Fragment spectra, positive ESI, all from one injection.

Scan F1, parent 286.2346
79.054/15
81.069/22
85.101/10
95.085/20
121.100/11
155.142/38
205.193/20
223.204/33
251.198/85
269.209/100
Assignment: Assigned ions: 269.209 C16H29O3+, 251.198 C16H27O2+, 223.204 C15H27O+, 155.142 C10H19O+, 95.085 C7H11+, 81.069 C6H9+. The ion is C16H32NO3+. RT = 320 s

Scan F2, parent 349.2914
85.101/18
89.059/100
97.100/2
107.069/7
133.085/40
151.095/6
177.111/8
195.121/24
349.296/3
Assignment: Fragment formulas: 195.121 C8H19O5+, 151.095 C6H15O4+, 107.069 C4H11O3+, 85.101 C6H13+. The ion is C19H41O5+. Likely class: Organooxygen compounds. RT = 329 s

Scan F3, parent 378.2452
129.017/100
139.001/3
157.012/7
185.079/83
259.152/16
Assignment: Assigned ions: 259.152 C13H23O5+, 185.079 C9H13O4+, 157.012 C6H5O5+, 129.017 C5H5O4+. C18H32O7, seen as [M+NH4]+. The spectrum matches Tributyl citrate, CCCCOC(=O)CC(O)(CC(=O)OCCCC)C(=O)OCCCC (MSI level 2). Class: Organic acids and derivatives > Carboxylic acids and derivatives. RT = 330 s

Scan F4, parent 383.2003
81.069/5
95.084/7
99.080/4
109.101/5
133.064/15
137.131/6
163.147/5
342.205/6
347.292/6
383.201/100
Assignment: Tributyl citrate, CCCCOC(=O)CC(O)(CC(=O)OCCCC)C(=O)OCCCC or a close isomer (C18H32O7, [M+Na]+). Another ion of the same compound would help confirm this. RT = 332 s

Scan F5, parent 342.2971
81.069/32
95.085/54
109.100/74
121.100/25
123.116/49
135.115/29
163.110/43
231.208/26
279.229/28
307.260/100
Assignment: Fragment formulas: 307.260 C20H35O2+, 163.110 C11H15O+, 123.116 C9H15+, 109.100 C8H13+, 95.085 C7H11+, 81.069 C6H9+. Likely formula C20H36O3 ([M+NH4]+, ion C20H40NO3+). RT = 335 s

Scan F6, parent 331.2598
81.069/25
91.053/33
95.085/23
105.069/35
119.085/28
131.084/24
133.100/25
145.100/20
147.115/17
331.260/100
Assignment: The ion is C22H35O2+. Likely class: Fatty Acyls. RT = 342 s

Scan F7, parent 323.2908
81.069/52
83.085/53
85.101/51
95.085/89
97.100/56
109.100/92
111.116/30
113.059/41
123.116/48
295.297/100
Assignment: Assigned ions: 295.297 C20H39O+, 109.100 C8H13+. The ion is C21H39O2+. RT = 348 s

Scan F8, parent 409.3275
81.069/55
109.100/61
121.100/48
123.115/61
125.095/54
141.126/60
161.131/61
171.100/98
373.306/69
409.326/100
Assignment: Fragment formulas: 373.306 C25H41O2+, 171.100 C9H15O3+, 161.131 C12H17+. The ion is C25H45O4+. RT = 371 s

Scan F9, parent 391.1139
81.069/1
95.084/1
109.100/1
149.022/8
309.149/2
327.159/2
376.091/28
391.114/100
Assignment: Ion formula probably C23H19O6+. RT = 374 s

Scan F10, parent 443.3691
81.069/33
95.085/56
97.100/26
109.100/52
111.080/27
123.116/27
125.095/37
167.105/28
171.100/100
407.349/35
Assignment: Main product ions: 171.100 C9H15O3+, 125.095 C8H13O+, 109.100 C8H13+, 95.085 C7H11+. Ion formula probably C26H51O5+. RT = 377 s

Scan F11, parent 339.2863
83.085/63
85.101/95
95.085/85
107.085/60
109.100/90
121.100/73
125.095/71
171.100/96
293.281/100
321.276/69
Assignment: The ion is C21H39O3+. RT = 380 s

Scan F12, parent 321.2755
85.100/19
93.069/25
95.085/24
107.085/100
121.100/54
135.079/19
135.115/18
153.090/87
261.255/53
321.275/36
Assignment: The ion is C21H37O2+. RT = 384 s

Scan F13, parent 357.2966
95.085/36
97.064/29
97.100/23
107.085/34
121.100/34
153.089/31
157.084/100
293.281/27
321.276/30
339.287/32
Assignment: Fragments: 321.276 C21H37O2+, 157.084 C8H13O3+, 153.089 C9H13O2+, 121.100 C9H13+, 107.085 C8H11+, 95.085 C7H11+. Likely formula C21H40O4 ([M+H]+, ion C21H41O4+). RT = 386 s

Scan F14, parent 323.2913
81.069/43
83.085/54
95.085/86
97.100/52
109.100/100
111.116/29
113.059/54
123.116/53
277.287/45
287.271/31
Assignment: Fragment formulas: 113.059 C6H9O2+, 109.100 C8H13+, 95.085 C7H11+, 83.085 C6H11+. The ion is C21H39O2+. RT = 393 s

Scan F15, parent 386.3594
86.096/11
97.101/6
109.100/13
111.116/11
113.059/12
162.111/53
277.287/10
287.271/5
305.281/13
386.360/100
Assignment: Fragments: 305.281 C21H37O+, 162.111 C7H16NO3+. The ion is C23H48NO3+. RT = 394 s

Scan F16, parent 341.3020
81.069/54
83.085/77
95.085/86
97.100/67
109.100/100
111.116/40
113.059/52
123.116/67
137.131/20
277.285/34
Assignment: Peaks explained: 123.116 C9H15+, 109.100 C8H13+, 97.100 C7H13+, 95.085 C7H11+, 83.085 C6H11+, 81.069 C6H9+. The ion is C21H41O3+. RT = 394 s

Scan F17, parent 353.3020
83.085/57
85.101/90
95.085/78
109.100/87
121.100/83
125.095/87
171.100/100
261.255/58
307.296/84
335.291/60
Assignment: Main product ions: 171.100 C9H15O3+, 125.095 C8H13O+, 109.100 C8H13+, 85.101 C6H13+. The ion is C22H41O3+. RT = 395 s

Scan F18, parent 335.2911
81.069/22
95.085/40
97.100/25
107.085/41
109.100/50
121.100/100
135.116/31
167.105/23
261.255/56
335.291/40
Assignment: Fragments: 261.255 C19H33+, 121.100 C9H13+, 109.100 C8H13+. The ion is C22H39O2+. Possibly an in-source product of F17. RT = 396 s

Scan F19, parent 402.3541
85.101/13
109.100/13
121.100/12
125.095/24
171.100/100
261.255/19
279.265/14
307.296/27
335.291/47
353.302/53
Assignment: Likely formula C23H44O4 ([M+NH4]+, ion C23H48NO4+). RT = 397 s

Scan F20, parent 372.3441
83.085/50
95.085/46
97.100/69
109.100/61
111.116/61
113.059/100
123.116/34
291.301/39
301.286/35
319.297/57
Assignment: Main product ions: 113.059 C6H9O2+, 111.116 C8H15+, 97.100 C7H13+. Likely formula C22H42O3 ([M+NH4]+, ion C22H46NO3+). RT = 405 s

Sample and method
Species: Homo sapiens
Mass spectrometer: Q Exactive
Preparation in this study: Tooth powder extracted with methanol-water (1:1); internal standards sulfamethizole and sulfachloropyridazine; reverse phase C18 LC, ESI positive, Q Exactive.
Material: tooth powder
Method: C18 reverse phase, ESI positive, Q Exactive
Clinical group: no disease reported
Extract: methanol-water (1:1)
Study: phase2 1000 teeth
